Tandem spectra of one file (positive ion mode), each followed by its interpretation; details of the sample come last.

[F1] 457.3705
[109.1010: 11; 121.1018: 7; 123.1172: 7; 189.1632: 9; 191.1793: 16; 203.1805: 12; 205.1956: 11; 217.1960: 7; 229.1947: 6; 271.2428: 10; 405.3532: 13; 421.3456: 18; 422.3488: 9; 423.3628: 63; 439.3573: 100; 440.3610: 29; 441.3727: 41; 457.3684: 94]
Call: The ion is C30H49O3+. Estimated probability 1.00. Eluted at 806 s.
Annotated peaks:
- 109.1010 C8H13+
- 205.1956 C15H25+
- 217.1960 C16H25+
- 229.1947 C17H25+
- 271.2428 C20H31+
- 421.3456 C30H45O+ (loss of 2 H2O)
- 439.3573 C30H47O2+ (loss of H2O)
- 457.3684 C30H49O3+ precursor

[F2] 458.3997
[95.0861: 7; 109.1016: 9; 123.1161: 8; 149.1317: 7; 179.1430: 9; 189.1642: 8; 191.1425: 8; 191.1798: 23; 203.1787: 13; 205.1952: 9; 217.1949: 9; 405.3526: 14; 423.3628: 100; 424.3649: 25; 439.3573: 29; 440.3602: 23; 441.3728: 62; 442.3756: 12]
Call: Likely formula C30H48O2 ([M+NH4]+, ion C30H52NO2+). Estimated probability 0.98. Eluted at 807 s.
Annotated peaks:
- 95.0861 C7H11+
- 109.1016 C8H13+
- 179.1430 C12H19O+
- 191.1425 C13H19O+
- 205.1952 C15H25+
- 217.1949 C16H25+
- 405.3526 C30H45+ (loss of 2 H2O + NH3)
- 423.3628 C30H47O+ (loss of H2O + NH3)
- 441.3728 C30H49O2+ (loss of NH3)

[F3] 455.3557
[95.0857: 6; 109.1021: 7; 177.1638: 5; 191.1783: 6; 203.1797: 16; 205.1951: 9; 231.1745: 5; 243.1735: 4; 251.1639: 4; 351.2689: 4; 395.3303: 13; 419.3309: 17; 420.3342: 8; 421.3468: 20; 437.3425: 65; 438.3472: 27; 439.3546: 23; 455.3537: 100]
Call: The ion is C30H47O3+. Estimated probability 1.00. Eluted at 807 s.
Annotated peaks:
- 95.0857 C7H11+
- 109.1021 C8H13+
- 177.1638 C13H21+
- 205.1951 C15H25+
- 231.1745 C16H23O+
- 243.1735 C17H23O+
- 251.1639 C15H23O3+
- 351.2689 C25H35O+
- 395.3303 C28H43O+ (loss of C2H4O2)
- 419.3309 C30H43O+ (loss of 2 H2O)
- 437.3425 C30H45O2+ (loss of H2O)
- 455.3537 C30H47O3+ precursor

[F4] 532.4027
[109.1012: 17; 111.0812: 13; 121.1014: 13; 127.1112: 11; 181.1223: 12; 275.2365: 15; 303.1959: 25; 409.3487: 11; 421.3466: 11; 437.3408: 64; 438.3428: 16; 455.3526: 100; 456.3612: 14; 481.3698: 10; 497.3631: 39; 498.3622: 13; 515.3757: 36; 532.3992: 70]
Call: Likely formula C32H50O5 ([M+NH4]+, ion C32H54NO5+). Estimated probability 0.91. Eluted at 809 s.
Annotated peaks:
- 109.1012 C8H13+
- 111.0812 C7H11O+
- 127.1112 C8H15O+
- 181.1223 C11H17O2+
- 275.2365 C19H31O+
- 303.1959 C19H27O3+
- 409.3487 C29H45O+
- 421.3466 C30H45O+
- 437.3408 C30H45O2+ (loss of C2H9NO3)
- 455.3526 C30H47O3+ (loss of C2H7NO2)
- 456.3612 C30H48O3+•
- 497.3631 C32H49O4+ (loss of H2O + NH3)
- 515.3757 C32H51O5+ (loss of NH3)
- 532.3992 C32H54NO5+ precursor

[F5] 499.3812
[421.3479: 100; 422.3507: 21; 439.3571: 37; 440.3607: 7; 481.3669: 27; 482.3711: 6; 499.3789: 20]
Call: The ion is C32H51O4+. Estimated probability 0.99. Eluted at 810 s.
Annotated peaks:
- 421.3479 C30H45O+ (loss of C2H6O3)
- 439.3571 C30H47O2+ (loss of C2H4O2)
- 481.3669 C32H49O3+ (loss of H2O)
- 499.3789 C32H51O4+ precursor

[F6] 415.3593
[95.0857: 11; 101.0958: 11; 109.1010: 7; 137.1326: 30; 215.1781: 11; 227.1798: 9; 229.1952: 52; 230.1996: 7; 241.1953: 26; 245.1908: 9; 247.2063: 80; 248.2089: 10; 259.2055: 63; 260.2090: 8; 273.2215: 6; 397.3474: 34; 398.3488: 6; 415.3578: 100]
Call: The ion is C28H47O2+. Estimated probability 1.00. Eluted at 815 s.
Annotated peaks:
- 95.0857 C7H11+
- 101.0958 C6H13O+
- 109.1010 C8H13+
- 137.1326 C10H17+
- 215.1781 C16H23+
- 227.1798 C17H23+
- 229.1952 C17H25+
- 241.1953 C18H25+
- 245.1908 C17H25O+
- 247.2063 C17H27O+
- 259.2055 C18H27O+
- 273.2215 C19H29O+
- 397.3474 C28H45O+ (loss of H2O)
- 415.3578 C28H47O2+ precursor

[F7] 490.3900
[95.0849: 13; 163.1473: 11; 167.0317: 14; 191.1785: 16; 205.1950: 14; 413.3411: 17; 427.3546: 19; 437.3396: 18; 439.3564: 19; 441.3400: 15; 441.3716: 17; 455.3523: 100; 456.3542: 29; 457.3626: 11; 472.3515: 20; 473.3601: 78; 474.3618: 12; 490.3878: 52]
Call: The ion is C30H52NO4+. Estimated probability 0.96. Eluted at 816 s.
Annotated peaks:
- 95.0849 C7H11+
- 205.1950 C15H25+
- 413.3411 C28H45O2+ (loss of C2H7NO2)
- 427.3546 C29H47O2+ (loss of CH5NO2)
- 437.3396 C30H45O2+ (loss of 2 H2O + NH3)
- 455.3523 C30H47O3+ (loss of H2O + NH3)
- 473.3601 C30H49O4+ (loss of NH3)
- 490.3878 C30H52NO4+ precursor

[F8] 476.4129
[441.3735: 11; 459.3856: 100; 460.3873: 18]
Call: The ion is C30H54NO3+. Estimated probability 1.00. Eluted at 817 s.
Annotated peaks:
- 441.3735 C30H49O2+ (loss of H2O + NH3)
- 459.3856 C30H51O3+ (loss of NH3)

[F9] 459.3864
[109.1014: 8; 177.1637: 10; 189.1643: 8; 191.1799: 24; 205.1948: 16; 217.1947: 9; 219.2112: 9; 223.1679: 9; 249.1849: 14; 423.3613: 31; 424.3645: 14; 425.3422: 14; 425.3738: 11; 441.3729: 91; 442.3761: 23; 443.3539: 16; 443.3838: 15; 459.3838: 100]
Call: The ion is C30H51O3+. Estimated probability 1.00. Possibly an in-source product of F8. Eluted at 817 s.
Annotated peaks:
- 109.1014 C8H13+
- 177.1637 C13H21+
- 205.1948 C15H25+
- 217.1947 C16H25+
- 219.2112 C16H27+
- 223.1679 C14H23O2+
- 249.1849 C16H25O2+
- 423.3613 C30H47O+ (loss of 2 H2O)
- 425.3422 C29H45O2+ (loss of CH6O)
- 441.3729 C30H49O2+ (loss of H2O)
- 443.3539 C29H47O3+ (loss of CH4)
- 459.3838 C30H51O3+ precursor

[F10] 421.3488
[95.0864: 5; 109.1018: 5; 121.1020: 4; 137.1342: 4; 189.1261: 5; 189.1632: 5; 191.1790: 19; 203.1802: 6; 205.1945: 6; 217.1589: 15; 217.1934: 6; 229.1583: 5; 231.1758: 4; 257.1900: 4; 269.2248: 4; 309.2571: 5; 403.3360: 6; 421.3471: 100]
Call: The ion is C30H45O+. Likely class: Prenol lipids. Estimated probability 1.00. Eluted at 817 s.
Annotated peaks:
- 95.0864 C7H11+
- 109.1018 C8H13+
- 205.1945 C15H25+
- 217.1589 C15H21O+
- 229.1583 C16H21O+
- 257.1900 C18H25O+
- 269.2248 C20H29+
- 309.2571 C23H33+
- 403.3360 C30H43+ (loss of H2O)
- 421.3471 C30H45O+ precursor

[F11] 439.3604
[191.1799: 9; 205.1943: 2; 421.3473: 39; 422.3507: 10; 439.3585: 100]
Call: The ion is C30H47O2+. Likely class: Prenol lipids. Estimated probability 1.00. Eluted at 818 s.
Annotated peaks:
- 205.1943 C15H25+
- 421.3473 C30H45O+ (loss of H2O)
- 439.3585 C30H47O2+ precursor

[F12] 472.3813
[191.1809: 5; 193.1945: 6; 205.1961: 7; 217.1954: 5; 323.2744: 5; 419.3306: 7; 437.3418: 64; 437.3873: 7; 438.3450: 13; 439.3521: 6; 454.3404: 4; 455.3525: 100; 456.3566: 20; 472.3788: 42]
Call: Likely formula C30H46O3 ([M+NH4]+, ion C30H50NO3+). Estimated probability 0.95. Eluted at 818 s.
Annotated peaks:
- 193.1945 C14H25+
- 205.1961 C15H25+
- 217.1954 C16H25+
- 323.2744 C24H35+
- 419.3306 C30H43O+ (loss of 2 H2O + NH3)
- 437.3418 C30H45O2+ (loss of H2O + NH3)
- 455.3525 C30H47O3+ (loss of NH3)
- 472.3788 C30H50NO3+ precursor

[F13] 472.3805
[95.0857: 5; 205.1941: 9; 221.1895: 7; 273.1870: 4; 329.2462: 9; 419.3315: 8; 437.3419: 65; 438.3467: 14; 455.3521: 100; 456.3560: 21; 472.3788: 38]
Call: The ion is C30H50NO3+. Estimated probability 1.00. Eluted at 822 s.
Annotated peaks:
- 95.0857 C7H11+
- 205.1941 C15H25+
- 221.1895 C15H25O+
- 329.2462 C22H33O2+
- 419.3315 C30H43O+ (loss of 2 H2O + NH3)
- 437.3419 C30H45O2+ (loss of H2O + NH3)
- 455.3521 C30H47O3+ (loss of NH3)
- 472.3788 C30H50NO3+ precursor

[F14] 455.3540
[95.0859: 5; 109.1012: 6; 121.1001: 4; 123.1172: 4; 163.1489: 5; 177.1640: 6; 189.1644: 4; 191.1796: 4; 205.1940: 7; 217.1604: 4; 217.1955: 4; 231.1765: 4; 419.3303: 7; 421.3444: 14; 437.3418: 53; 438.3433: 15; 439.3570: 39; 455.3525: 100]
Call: The ion is C30H47O3+. Estimated probability 1.00. Eluted at 825 s.
Annotated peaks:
- 95.0859 C7H11+
- 109.1012 C8H13+
- 177.1640 C13H21+
- 205.1940 C15H25+
- 217.1955 C16H25+
- 419.3303 C30H43O+ (loss of 2 H2O)
- 437.3418 C30H45O2+ (loss of H2O)
- 455.3525 C30H47O3+ precursor

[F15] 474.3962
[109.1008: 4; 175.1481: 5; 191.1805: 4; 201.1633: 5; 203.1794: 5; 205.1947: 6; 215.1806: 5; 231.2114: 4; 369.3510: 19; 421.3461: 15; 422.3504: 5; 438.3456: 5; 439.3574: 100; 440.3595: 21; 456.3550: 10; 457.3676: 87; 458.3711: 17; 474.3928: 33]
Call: Ion formula probably C30H52NO3+. This ion alone may not settle the call. Estimated probability 0.81. Eluted at 826 s.
Annotated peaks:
- 109.1008 C8H13+
- 201.1633 C15H21+
- 205.1947 C15H25+
- 215.1806 C16H23+
- 231.2114 C17H27+
- 369.3510 C27H45+
- 421.3461 C30H45O+ (loss of 2 H2O + NH3)
- 439.3574 C30H47O2+ (loss of H2O + NH3)
- 457.3676 C30H49O3+ (loss of NH3)
- 474.3928 C30H52NO3+ precursor

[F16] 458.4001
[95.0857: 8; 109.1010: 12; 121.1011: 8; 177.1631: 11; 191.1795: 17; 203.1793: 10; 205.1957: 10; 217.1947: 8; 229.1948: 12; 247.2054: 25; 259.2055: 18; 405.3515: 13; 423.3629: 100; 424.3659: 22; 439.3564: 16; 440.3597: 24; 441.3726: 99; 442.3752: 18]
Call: The ion is C30H52NO2+. Estimated probability 1.00. Eluted at 826 s.
Annotated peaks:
- 95.0857 C7H11+
- 109.1010 C8H13+
- 177.1631 C13H21+
- 205.1957 C15H25+
- 217.1947 C16H25+
- 229.1948 C17H25+
- 247.2054 C17H27O+
- 259.2055 C18H27O+
- 405.3515 C30H45+ (loss of 2 H2O + NH3)
- 423.3629 C30H47O+ (loss of H2O + NH3)
- 441.3726 C30H49O2+ (loss of NH3)

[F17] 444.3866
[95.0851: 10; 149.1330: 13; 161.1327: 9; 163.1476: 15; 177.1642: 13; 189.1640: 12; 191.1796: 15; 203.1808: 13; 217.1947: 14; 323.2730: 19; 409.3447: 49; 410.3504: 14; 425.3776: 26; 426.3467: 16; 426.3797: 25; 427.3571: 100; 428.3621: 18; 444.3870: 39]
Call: Likely formula C29H46O2 ([M+NH4]+, ion C29H50NO2+). Estimated probability 0.94. Eluted at 827 s.
Annotated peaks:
- 95.0851 C7H11+
- 177.1642 C13H21+
- 217.1947 C16H25+
- 409.3447 C29H45O+ (loss of H2O + NH3)
- 426.3467 C29H46O2+•
- 427.3571 C29H47O2+ (loss of NH3)
- 444.3870 C29H50NO2+ precursor

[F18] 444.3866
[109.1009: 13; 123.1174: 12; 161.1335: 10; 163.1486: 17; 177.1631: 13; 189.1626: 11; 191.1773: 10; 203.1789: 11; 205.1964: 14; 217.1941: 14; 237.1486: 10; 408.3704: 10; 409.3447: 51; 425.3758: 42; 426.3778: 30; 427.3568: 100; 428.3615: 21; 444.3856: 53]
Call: Likely formula C29H46O2 ([M+NH4]+, ion C29H50NO2+). Estimated probability 0.93. Eluted at 828 s.
Annotated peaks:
- 109.1009 C8H13+
- 177.1631 C13H21+
- 217.1941 C16H25+
- 409.3447 C29H45O+ (loss of H2O + NH3)
- 427.3568 C29H47O2+ (loss of NH3)
- 444.3856 C29H50NO2+ precursor

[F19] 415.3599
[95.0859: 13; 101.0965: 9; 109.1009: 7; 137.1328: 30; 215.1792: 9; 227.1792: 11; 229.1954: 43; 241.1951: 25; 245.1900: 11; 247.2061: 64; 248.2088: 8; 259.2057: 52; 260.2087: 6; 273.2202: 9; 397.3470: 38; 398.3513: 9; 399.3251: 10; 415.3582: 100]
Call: The ion is C28H47O2+. Estimated probability 1.00. Eluted at 830 s.
Annotated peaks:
- 95.0859 C7H11+
- 101.0965 C6H13O+
- 109.1009 C8H13+
- 137.1328 C10H17+
- 215.1792 C16H23+
- 227.1792 C17H23+
- 229.1954 C17H25+
- 241.1951 C18H25+
- 245.1900 C17H25O+
- 247.2061 C17H27O+
- 259.2057 C18H27O+
- 273.2202 C19H29O+
- 397.3470 C28H45O+ (loss of H2O)
- 399.3251 C27H43O2+ (loss of CH4)
- 415.3582 C28H47O2+ precursor

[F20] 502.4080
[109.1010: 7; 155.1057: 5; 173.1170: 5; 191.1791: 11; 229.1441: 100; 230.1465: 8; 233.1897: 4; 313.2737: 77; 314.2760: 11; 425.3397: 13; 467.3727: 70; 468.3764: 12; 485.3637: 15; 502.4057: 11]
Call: No annotation. Eluted at 830 s.

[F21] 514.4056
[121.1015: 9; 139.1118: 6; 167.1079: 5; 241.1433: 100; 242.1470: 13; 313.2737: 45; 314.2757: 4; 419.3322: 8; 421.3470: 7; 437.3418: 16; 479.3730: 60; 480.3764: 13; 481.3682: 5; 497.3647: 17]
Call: Unassigned. Eluted at 831 s.

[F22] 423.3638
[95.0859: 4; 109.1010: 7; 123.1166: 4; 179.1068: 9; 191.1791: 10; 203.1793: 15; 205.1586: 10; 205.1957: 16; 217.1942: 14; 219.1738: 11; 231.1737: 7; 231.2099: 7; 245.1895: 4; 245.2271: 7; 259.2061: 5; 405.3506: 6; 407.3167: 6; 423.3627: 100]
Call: The ion is C30H47O+. Likely class: Prenol lipids. Estimated probability 1.00. Eluted at 832 s.
Annotated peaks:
- 95.0859 C7H11+
- 109.1010 C8H13+
- 205.1586 C14H21O+
- 205.1957 C15H25+
- 217.1942 C16H25+
- 219.1738 C15H23O+
- 231.1737 C16H23O+
- 231.2099 C17H27+
- 245.1895 C17H25O+
- 245.2271 C18H29+
- 259.2061 C18H27O+
- 405.3506 C30H45+ (loss of H2O)
- 423.3627 C30H47O+ precursor

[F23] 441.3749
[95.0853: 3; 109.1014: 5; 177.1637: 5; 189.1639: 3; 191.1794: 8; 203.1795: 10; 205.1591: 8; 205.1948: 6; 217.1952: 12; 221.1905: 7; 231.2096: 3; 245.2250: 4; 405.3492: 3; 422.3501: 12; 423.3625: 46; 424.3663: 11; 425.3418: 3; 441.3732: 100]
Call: The ion is C30H49O2+. Likely class: Prenol lipids. Estimated probability 1.00. Eluted at 833 s.
Annotated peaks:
- 95.0853 C7H11+
- 109.1014 C8H13+
- 177.1637 C13H21+
- 205.1591 C14H21O+
- 205.1948 C15H25+
- 217.1952 C16H25+
- 221.1905 C15H25O+
- 231.2096 C17H27+
- 245.2250 C18H29+
- 405.3492 C30H45+ (loss of 2 H2O)
- 423.3625 C30H47O+ (loss of H2O)
- 425.3418 C29H45O2+ (loss of CH4)
- 441.3732 C30H49O2+ precursor

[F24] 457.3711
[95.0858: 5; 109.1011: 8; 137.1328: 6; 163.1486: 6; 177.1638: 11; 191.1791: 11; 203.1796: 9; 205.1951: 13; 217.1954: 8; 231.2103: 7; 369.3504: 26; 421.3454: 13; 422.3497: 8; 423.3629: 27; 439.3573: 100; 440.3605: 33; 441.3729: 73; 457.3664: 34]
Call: The ion is C30H49O3+. Estimated probability 1.00. Eluted at 833 s.
Annotated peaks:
- 95.0858 C7H11+
- 109.1011 C8H13+
- 137.1328 C10H17+
- 177.1638 C13H21+
- 205.1951 C15H25+
- 217.1954 C16H25+
- 231.2103 C17H27+
- 369.3504 C27H45+ (loss of C3H4O3)
- 421.3454 C30H45O+ (loss of 2 H2O)
- 439.3573 C30H47O2+ (loss of H2O)
- 457.3664 C30H49O3+ precursor

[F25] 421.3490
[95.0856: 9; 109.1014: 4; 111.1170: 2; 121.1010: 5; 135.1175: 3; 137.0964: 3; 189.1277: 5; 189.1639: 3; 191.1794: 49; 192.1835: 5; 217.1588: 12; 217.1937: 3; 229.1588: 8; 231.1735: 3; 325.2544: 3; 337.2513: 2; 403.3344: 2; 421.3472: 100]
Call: The ion is C30H45O+. Likely class: Prenol lipids. Estimated probability 1.00. Eluted at 834 s.
Annotated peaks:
- 95.0856 C7H11+
- 109.1014 C8H13+
- 111.1170 C8H15+
- 137.0964 C9H13O+
- 189.1277 C13H17O+
- 217.1588 C15H21O+
- 229.1588 C16H21O+
- 231.1735 C16H23O+
- 325.2544 C23H33O+ (loss of C7H12)
- 337.2513 C24H33O+ (loss of C6H12)
- 403.3344 C30H43+ (loss of H2O)
- 421.3472 C30H45O+ precursor

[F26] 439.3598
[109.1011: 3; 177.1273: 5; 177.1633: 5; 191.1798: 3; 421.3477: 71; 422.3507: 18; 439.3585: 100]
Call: The ion is C30H47O2+. Estimated probability 1.00. Eluted at 834 s.
Annotated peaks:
- 109.1011 C8H13+
- 177.1273 C12H17O+
- 177.1633 C13H21+
- 421.3477 C30H45O+ (loss of H2O)
- 439.3585 C30H47O2+ precursor

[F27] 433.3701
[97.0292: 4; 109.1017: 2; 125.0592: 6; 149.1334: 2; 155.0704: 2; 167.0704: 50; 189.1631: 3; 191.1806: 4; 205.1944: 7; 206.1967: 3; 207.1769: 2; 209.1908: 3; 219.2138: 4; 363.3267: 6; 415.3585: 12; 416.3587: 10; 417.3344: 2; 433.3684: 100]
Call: Ion formula probably C28H49O3+. Estimated probability 0.55. Eluted at 836 s.
Annotated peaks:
- 97.0292 C5H5O2+
- 109.1017 C8H13+
- 125.0592 C7H9O2+
- 155.0704 C8H11O3+
- 167.0704 C9H11O3+
- 205.1944 C15H25+
- 209.1908 C14H25O+
- 363.3267 C24H43O2+ (loss of C4H6O)
- 415.3585 C28H47O2+ (loss of H2O)
- 417.3344 C27H45O3+ (loss of CH4)
- 433.3684 C28H49O3+ precursor

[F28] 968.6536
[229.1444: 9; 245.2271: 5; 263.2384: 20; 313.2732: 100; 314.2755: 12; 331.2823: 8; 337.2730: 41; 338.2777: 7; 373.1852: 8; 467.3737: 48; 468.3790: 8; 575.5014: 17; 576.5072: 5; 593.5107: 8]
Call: Unknown. Eluted at 839 s.

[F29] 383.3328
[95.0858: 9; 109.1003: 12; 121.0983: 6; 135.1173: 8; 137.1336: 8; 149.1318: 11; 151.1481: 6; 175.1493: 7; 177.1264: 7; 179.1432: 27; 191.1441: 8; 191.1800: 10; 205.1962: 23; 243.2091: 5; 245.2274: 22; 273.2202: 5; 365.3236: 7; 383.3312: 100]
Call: The ion is C27H43O+. Estimated probability 0.95. Eluted at 839 s.
Annotated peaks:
- 95.0858 C7H11+
- 109.1003 C8H13+
- 151.1481 C11H19+
- 177.1264 C12H17O+
- 179.1432 C12H19O+
- 191.1441 C13H19O+
- 205.1962 C15H25+
- 245.2274 C18H29+
- 273.2202 C19H29O+
- 383.3312 C27H43O+ precursor

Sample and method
Source given for the study: eudicotyledons
Acquired on: Maxis II q-TOF
Study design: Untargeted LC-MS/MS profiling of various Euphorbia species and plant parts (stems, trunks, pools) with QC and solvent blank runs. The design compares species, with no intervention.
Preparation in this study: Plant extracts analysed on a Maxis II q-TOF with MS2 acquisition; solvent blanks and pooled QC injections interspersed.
Title: Various plant parts
Keywords: Euphorbia, LC-MS
Accession: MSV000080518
